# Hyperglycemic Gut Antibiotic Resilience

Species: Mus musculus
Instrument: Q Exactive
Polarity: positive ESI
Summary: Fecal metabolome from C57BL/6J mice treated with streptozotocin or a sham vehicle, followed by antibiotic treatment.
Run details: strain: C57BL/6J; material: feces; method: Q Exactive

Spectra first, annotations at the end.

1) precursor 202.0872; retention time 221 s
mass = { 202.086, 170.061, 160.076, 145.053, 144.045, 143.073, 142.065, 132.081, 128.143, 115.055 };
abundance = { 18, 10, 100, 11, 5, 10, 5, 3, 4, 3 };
ann = ["C12H12NO2+ precursor", "C11H8NO+ (CH4O lost)", "C10H10NO+ (C2H2O lost)", "C9H7NO+•", "C9H6NO+ (C3H6O lost)", "", "C10H8N+ (C2H4O2 lost)", "", "", ""]
2) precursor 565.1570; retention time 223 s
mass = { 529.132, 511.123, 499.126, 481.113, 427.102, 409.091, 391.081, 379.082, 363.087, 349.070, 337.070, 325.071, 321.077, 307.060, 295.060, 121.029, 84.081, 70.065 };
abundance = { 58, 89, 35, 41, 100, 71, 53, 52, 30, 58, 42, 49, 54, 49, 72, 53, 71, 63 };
ann = ["", "C26H23O11+ (3 H2O lost)", "C25H23O11+ (CH6O3 lost)", "C25H21O10+ (CH8O4 lost)", "C22H19O9+ (C4H10O5 lost)", "", "", "", "", "", "C19H13O6+", "C18H13O6+", "C19H13O5+", "C18H11O5+", "C17H11O5+", "C7H5O2+", "", ""]
3) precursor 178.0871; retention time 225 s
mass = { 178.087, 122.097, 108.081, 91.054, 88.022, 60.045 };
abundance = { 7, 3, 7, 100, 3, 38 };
ann = ["C10H12NO2+ precursor", "", "C7H10N+ (C3H2O2 lost)", "C7H7+ (C3H5NO2 lost)", "", "C2H6NO+ (C8H6O lost)"]
4) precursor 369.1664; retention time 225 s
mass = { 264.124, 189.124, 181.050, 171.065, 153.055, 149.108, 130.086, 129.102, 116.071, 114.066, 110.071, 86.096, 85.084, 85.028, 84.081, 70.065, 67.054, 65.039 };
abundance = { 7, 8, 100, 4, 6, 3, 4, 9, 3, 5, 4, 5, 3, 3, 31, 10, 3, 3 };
ann = ["C14H18NO4+ (C3H7NO3 lost)", "C8H17N2O3+ (C9H8O4 lost)", "C9H9O4+ (C8H16N2O3 lost)", "C8H11O4+ (C9H14N2O3 lost)", "C8H9O3+", "", "", "C6H13N2O+", "", "", "", "C5H12N+", "", "", "C5H10N+", "C4H8N+", "", ""]
5) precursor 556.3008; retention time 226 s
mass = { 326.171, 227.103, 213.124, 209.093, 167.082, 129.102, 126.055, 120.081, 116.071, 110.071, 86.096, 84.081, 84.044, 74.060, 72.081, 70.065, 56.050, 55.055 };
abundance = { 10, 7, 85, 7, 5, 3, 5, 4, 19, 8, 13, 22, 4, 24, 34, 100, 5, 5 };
ann = ["C15H24N3O5+", "C10H15N2O4+", "C10H17N2O3+", "C10H13N2O3+", "C8H11N2O2+", "", "C6H8NO2+", "C8H10N+", "C5H10NO2+", "C5H8N3+", "C5H12N+", "C5H10N+", "", "C3H8NO+", "C4H10N+", "C4H8N+", "C3H6N+", "C4H7+"]
6) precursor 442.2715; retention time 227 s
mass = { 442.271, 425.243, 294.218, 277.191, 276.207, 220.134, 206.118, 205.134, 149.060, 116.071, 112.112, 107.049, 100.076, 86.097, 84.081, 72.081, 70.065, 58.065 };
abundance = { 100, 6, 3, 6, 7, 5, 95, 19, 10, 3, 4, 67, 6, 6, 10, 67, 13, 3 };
ann = ["C25H36N3O4+ precursor", "C25H33N2O4+ (NH3 lost)", "", "C16H25N2O2+ (C9H11NO2 lost)", "C16H26N3O+ (C9H10O3 lost)", "C13H18NO2+", "C12H16NO2+", "C12H17N2O+", "C9H9O2+", "", "C7H14N+", "C7H7O+", "C5H10NO+", "C5H12N+", "C5H10N+", "C4H10N+", "C4H8N+", ""]
7) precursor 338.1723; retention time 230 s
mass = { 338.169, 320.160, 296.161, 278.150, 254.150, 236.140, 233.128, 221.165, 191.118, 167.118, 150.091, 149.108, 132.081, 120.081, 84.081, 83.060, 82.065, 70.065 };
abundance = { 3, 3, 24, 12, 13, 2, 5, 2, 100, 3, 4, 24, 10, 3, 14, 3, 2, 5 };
ann = ["C16H24N3O5+ precursor", "", "C14H22N3O4+ (C2H2O lost)", "C14H20N3O3+ (C2H4O2 lost)", "C12H20N3O3+ (C4H4O2 lost)", "", "C13H17N2O2+ (C3H7NO3 lost)", "", "C11H15N2O+ (C5H9NO4 lost)", "", "C9H12NO+ (C7H12N2O4 lost)", "C9H13N2+ (C7H11NO5 lost)", "C9H10N+", "", "C5H10N+", "", "", "C4H8N+"]
8) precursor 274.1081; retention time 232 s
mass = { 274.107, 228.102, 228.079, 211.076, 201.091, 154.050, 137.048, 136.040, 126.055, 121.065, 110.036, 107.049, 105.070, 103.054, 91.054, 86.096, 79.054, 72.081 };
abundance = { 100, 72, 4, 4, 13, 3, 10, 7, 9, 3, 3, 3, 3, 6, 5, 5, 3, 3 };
ann = ["C15H16NO4+ precursor", "C14H14NO2+ (CH2O2 lost)", "", "C14H11O2+ (CH5NO2 lost)", "C13H13O2+ (C2H3NO2 lost)", "C7H8NO3+ (C8H8O lost)", "C7H7NO2+•", "C7H6NO2+ (C8H10O2 lost)", "C6H8NO2+ (C9H8O2 lost)", "C8H9O+ (C7H7NO3 lost)", "", "C7H7O+ (C8H9NO3 lost)", "", "C8H7+ (C7H9NO4 lost)", "C7H7+ (C8H9NO4 lost)", "", "C6H7+ (C9H9NO4 lost)", "C4H10N+"]
9) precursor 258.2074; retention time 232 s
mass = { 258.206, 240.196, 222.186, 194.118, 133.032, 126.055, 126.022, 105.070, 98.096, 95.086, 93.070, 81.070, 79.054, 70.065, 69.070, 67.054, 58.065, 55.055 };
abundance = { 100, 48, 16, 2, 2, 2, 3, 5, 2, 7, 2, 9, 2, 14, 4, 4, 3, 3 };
ann = ["C14H28NO3+ precursor", "C14H26NO2+ (H2O lost)", "C14H24NO+ (2 H2O lost)", "", "", "", "", "C8H9+ (C6H19NO3 lost)", "", "C7H11+ (C7H17NO3 lost)", "C7H9+ (C7H19NO3 lost)", "C6H9+ (C8H19NO3 lost)", "C6H7+ (C8H21NO3 lost)", "C4H8N+ (C10H20O3 lost)", "C5H9+ (C9H19NO3 lost)", "C5H7+ (C9H21NO3 lost)", "C3H8N+", "C4H7+"]
10) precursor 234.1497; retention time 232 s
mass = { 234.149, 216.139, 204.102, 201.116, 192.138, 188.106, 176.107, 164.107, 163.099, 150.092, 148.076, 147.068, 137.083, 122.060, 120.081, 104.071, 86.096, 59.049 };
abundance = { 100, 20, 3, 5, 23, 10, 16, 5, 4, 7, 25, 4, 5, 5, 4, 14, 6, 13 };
ann = ["C14H20NO2+ precursor", "C14H18NO+ (H2O lost)", "C12H14NO2+ (C2H6 lost)", "C13H15NO+•", "C12H18NO+ (C2H2O lost)", "", "C11H14NO+ (C3H6O lost)", "C10H14NO+ (C4H6O lost)", "C10H13NO+•", "C9H12NO+ (C5H8O lost)", "C9H10NO+ (C5H10O lost)", "C9H9NO+•", "C8H11NO+•", "C7H8NO+ (C7H12O lost)", "C8H10N+ (C6H10O2 lost)", "C4H10NO2+ (C10H10 lost)", "C5H12N+ (C9H8O2 lost)", "C3H7O+ (C11H13NO lost)"]
11) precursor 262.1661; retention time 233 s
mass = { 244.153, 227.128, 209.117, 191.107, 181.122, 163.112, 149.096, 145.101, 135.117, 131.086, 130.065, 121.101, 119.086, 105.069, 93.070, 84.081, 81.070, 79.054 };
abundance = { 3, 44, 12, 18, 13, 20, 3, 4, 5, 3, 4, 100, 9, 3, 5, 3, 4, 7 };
ann = ["", "C12H19O4+ (H2O + NH3 lost)", "C12H17O3+ (2 H2O + NH3 lost)", "C12H15O2+ (H9NO3 lost)", "C11H17O2+ (CH7NO3 lost)", "C11H15O+ (CH9NO4 lost)", "", "C11H13+ (CH11NO5 lost)", "C10H15+ (C2H9NO5 lost)", "", "", "C9H13+ (C3H11NO5 lost)", "C9H11+ (C3H13NO5 lost)", "", "C7H9+ (C5H15NO5 lost)", "", "C6H9+ (C6H15NO5 lost)", "C6H7+ (C6H17NO5 lost)"]
12) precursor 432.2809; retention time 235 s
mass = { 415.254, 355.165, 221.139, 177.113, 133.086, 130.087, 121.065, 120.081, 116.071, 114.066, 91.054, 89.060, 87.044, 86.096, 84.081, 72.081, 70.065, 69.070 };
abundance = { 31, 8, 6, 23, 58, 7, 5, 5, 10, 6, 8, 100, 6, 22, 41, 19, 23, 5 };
ann = ["C18H39O10+ (NH3 lost)", "", "C10H21O5+", "C8H17O4+", "C6H13O3+", "", "C8H9O+", "", "", "", "C7H7+", "C4H9O2+", "C4H7O2+", "", "", "", "", "C5H9+"]
13) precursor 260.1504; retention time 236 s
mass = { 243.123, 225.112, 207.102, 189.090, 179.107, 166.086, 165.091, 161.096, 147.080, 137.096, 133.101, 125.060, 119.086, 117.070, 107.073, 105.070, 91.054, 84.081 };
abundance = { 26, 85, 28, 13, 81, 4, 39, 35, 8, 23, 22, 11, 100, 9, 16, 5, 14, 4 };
ann = ["C12H19O5+ (NH3 lost)", "C12H17O4+ (H2O + NH3 lost)", "C12H15O3+ (2 H2O + NH3 lost)", "C12H13O2+ (H9NO3 lost)", "C11H15O2+ (CH7NO3 lost)", "C9H12NO2+ (C3H10O3 lost)", "C10H13O2+ (C2H9NO3 lost)", "C11H13O+ (CH9NO4 lost)", "C10H11O+ (C2H11NO4 lost)", "C9H13O+ (C3H9NO4 lost)", "C10H13+ (C2H9NO5 lost)", "C7H9O2+ (C5H13NO3 lost)", "C9H11+ (C3H11NO5 lost)", "C9H9+ (C3H13NO5 lost)", "", "C8H9+ (C4H13NO5 lost)", "C7H7+ (C5H15NO5 lost)", ""]
14) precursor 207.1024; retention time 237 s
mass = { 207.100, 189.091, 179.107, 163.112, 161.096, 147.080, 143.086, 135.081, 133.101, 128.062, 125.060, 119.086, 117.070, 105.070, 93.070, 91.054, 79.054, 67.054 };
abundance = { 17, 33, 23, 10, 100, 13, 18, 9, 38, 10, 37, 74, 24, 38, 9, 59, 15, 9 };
ann = ["C12H15O3+ precursor", "C12H13O2+ (H2O lost)", "C11H15O2+ (CO lost)", "C11H15O+ (CO2 lost)", "C11H13O+ (CH2O2 lost)", "C10H11O+ (C2H4O2 lost)", "C11H11+ (CH2O2 + H2O lost)", "C9H11O+ (C3H4O2 lost)", "C10H13+ (C2H2O3 lost)", "C10H8+•", "C7H9O2+ (C5H6O lost)", "C9H11+ (C3H4O3 lost)", "C9H9+ (C3H6O3 lost)", "C8H9+ (C4H6O3 lost)", "C7H9+ (C5H6O3 lost)", "C7H7+ (C5H8O3 lost)", "C6H7+ (C6H8O3 lost)", "C5H7+ (C7H8O3 lost)"]
15) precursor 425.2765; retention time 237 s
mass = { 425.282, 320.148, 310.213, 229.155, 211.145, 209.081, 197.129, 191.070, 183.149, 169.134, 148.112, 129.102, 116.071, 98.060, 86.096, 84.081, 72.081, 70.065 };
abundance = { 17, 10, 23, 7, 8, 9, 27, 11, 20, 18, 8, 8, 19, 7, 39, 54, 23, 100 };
ann = ["", "", "C16H28N3O3+ (C5H9NO2 lost)", "C11H21N2O3+ (C10H16N2O2 lost)", "C11H19N2O2+", "C11H13O4+", "C10H17N2O2+", "C11H11O3+", "C10H19N2O+", "C9H17N2O+", "C10H14N+", "C6H13N2O+", "C5H10NO2+", "C5H8NO+", "C5H12N+", "C5H10N+", "C4H10N+", "C4H8N+"]
16) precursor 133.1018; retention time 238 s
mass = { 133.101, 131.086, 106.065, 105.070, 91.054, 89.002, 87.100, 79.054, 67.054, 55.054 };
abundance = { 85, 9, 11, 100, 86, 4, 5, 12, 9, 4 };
ann = ["C10H13+ precursor", "", "", "C8H9+ (C2H4 lost)", "C7H7+ (C3H6 lost)", "", "", "C6H7+ (C4H6 lost)", "C5H7+ (C5H6 lost)", ""]
17) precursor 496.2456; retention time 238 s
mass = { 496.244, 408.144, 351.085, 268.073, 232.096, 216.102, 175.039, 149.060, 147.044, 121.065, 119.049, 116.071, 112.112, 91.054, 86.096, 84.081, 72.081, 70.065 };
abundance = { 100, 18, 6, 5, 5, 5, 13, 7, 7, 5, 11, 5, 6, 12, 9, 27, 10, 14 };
ann = ["C27H34N3O6+ precursor", "C23H22NO6+ (C4H12N2 lost)", "C18H13N3O5+•", "C14H10N3O3+", "C13H14NO3+", "C13H14NO2+", "C10H7O3+", "C9H9O2+", "C9H7O2+", "C8H9O+", "C8H7O+", "C5H10NO2+", "C7H14N+", "C7H7+", "C5H12N+", "C5H10N+", "C4H10N+", "C4H8N+"]
18) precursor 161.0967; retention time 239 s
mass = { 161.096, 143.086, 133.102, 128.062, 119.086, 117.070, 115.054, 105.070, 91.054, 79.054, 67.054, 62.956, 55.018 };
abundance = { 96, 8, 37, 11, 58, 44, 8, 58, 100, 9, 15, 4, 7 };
ann = ["C11H13O+ precursor", "C11H11+ (H2O lost)", "C10H13+ (CO lost)", "C10H8+•", "C9H11+ (C2H2O lost)", "C9H9+ (C2H4O lost)", "C9H7+ (C2H6O lost)", "C8H9+ (C3H4O lost)", "C7H7+ (C4H6O lost)", "C6H7+ (C5H6O lost)", "C5H7+ (C6H6O lost)", "", "C3H3O+ (C8H10 lost)"]
19) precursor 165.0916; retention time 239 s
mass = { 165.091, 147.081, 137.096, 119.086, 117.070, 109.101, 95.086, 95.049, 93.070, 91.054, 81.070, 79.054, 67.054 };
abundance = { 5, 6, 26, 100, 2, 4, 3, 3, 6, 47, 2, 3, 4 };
ann = ["C10H13O2+ precursor", "C10H11O+ (H2O lost)", "C9H13O+ (CO lost)", "C9H11+ (CH2O2 lost)", "", "C8H13+ (C2O2 lost)", "", "", "C7H9+ (C3H4O2 lost)", "C7H7+ (C3H6O2 lost)", "", "", "C5H7+ (C5H6O2 lost)"]
20) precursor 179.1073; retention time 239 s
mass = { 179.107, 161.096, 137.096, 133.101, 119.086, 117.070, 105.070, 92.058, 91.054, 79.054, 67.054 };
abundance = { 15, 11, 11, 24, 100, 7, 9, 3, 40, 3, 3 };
ann = ["C11H15O2+ precursor", "C11H13O+ (H2O lost)", "C9H13O+ (C2H2O lost)", "C10H13+ (CH2O2 lost)", "C9H11+ (C2H4O2 lost)", "C9H9+ (C2H6O2 lost)", "C8H9+ (C3H6O2 lost)", "", "C7H7+ (C4H8O2 lost)", "C6H7+ (C5H8O2 lost)", "C5H7+ (C6H8O2 lost)"]

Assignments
1 (202.0872): Composition C12H12NO2+; not identified further. Likely class: Indoles and derivatives.
2 (565.1570): C26H28O14, seen as [M+H]+. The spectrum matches Isoschaftoside, O=c1cc(-c2ccc(O)cc2)oc2c(C3OC(CO)C(O)C(O)C3O)c(O)c(C3OCC(O)C(O)C3O)c(O)c12 (MSI level 2). Could also be Schaftoside (O=c1cc(-c2ccc(O)cc2)oc2c(C3OCC(O)C(O)C3O)c(O)c(C3OC(CO)C(O)C(O)C3O)c(O)c12). Belongs to Phenylpropanoids and polyketides / Flavonoids.
3 (178.0871): Composition C10H12NO2+; not identified further. Likely class: Benzene and substituted derivatives.
4 (369.1664): Likely formula C17H24N2O7 ([M+H]+, ion C17H25N2O7+). Likely class: Carboxylic acids and derivatives.
Chance of each structure for C17H24N2O7 [M+H]+: COc1cc(C(=O)NCCCCC(NC(C)=O)C(=O)O)cc(OC)c1O (in silico), p=0.21; something else, p=0.79
5 (556.3008): Likely formula C25H41N5O9 ([M+H]+, ion C25H42N5O9+). Likely class: Polypeptides.
Chance of each structure for C25H41N5O9 [M+H]+: CC(=O)NC(C(=O)NC(C(=O)NC(C(=O)N1CCCC1C(=O)N1CCCC1C(=O)O)C(C)C)C(C)O)C(C)O (in silico), p=0.20; something else, p=0.80
6 (442.2715): Likely formula C25H35N3O4 ([M+H]+, ion C25H36N3O4+). Likely class: Phenols.
Chance of each structure for C25H35N3O4 [M+H]+: NCCCCN(CCCNC(=O)CCc1ccc(O)cc1)C(=O)CCc1ccc(O)cc1 (in silico), p=0.17; O=C(CCc1ccc(O)cc1)NCCCCNCCCNC(=O)CCc1ccc(O)cc1 (in silico), p=0.03; something else, p=0.80
7 (338.1723): Composition C16H24N3O5+; not identified further. Likely class: Carboxylic acids and derivatives.
8 (274.1081): Likely formula C15H15NO4 ([M+H]+, ion C15H16NO4+). Likely class: Carboxylic acids and derivatives.
9 (258.2074): Likely formula C14H27NO3 ([M+H]+, ion C14H28NO3+).
Chance of each structure for C14H27NO3 [M+H]+: CC1NC(CCCCCCCC(=O)O)CCC1O, p=0.46; something else, p=0.54
10 (234.1497): Composition C14H20NO2+; not identified further.
11 (262.1661): Composition C12H24NO5+; not identified further.
12 (432.2809): Composition C18H42NO10+; not identified further. Likely class: Organooxygen compounds.
13 (260.1504): Likely formula C12H18O5 ([M+NH4]+, ion C12H22NO5+).
14 (207.1024): Composition C12H15O3+; not identified further. Possibly an in-source product of 13.
15 (425.2765): Likely formula C21H36N4O5 ([M+H]+, ion C21H37N4O5+). Likely class: Polypeptides.
Chance of each structure for C21H36N4O5 [M+H]+: CCC(C)C(NC(=O)C1CCCN1C(=O)C(N)C(C)C)C(=O)N1CCCC1C(=O)O (in silico), p=0.12; something else, p=0.88
16 (133.1018): Composition C10H13+; not identified further.
17 (496.2456): Likely formula C27H33N3O6 ([M+H]+, ion C27H34N3O6+).
18 (161.0967): Composition C11H13O+; not identified further.
19 (165.0916): Composition C10H13O2+; not identified further. Possibly an in-source product of 13.
20 (179.1073): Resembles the [M+H-H2O]+ spectrum of 3-hydroxy-4,6-nonadienoic acid (CCC=CC=CC(O)CC(=O)O, m/z 153.0910); the precursor differs by +C2H2. That gives C11H15O2+. Probably C2H2 more (two carbons and a double bond); the site is not known. The scaffold is a hypothesis. Co-elutes with 14, which gives this ion as a fragment: possibly formed in the source.
